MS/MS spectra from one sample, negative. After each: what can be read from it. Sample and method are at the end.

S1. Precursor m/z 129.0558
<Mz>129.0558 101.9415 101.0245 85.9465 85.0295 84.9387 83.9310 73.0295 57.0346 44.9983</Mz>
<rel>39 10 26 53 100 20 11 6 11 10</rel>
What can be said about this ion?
Main product ions: 101.0245 C4H5O3-, 85.0295 C4H5O2-, 57.0346 C3H5O-, 44.9983 CHO2-. Ion formula C6H9O3-; adduct and structure open. (p = 1.00). Retention time: 7.6 min. Collision energy 30.

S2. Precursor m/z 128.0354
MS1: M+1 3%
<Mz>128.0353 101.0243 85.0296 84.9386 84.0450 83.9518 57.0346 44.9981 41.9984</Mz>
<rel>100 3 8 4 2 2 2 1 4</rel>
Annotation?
Ion formula C5H6NO3-; adduct and structure open. (p = 1.00). Retention time: 7.6 min. Collision energy 30.

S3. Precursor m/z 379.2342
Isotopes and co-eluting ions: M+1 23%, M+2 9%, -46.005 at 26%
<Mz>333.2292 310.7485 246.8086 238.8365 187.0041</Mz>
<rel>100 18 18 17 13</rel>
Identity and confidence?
Ion formula C18H35O8-; adduct and structure open. (p = 0.93). Retention time: 7.5 min. Collision energy 30.

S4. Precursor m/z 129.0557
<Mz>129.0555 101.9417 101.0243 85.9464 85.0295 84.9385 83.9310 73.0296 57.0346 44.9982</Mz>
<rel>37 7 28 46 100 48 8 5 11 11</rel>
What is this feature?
Ion formula C6H9O3-; adduct and structure open. (p = 0.99). Retention time: 7.6 min. Collision energy 30.

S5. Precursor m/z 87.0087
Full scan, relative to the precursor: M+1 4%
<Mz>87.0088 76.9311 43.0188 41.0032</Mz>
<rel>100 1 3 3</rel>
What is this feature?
Fragments: 43.0188 C2H3O-, 41.0032 C2HO-. Ion formula C3H3O3-; adduct and structure open. (p = 0.98). Retention time: 7.6 min. Collision energy 30.

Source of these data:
Source: Lacticaseibacillus casei
MS platform: Thermo Orbitrap Exploris 120
Study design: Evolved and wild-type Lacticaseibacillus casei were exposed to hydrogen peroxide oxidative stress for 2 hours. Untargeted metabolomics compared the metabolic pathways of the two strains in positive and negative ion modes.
Method: negative ion mode, reversed phase
Treatment: hydrogen peroxide oxidative stress
Genotype: evolved strain
Medium: MRS
Dose: 1.5 mM
Material: bacterial cells
Time: 2 hours
Title: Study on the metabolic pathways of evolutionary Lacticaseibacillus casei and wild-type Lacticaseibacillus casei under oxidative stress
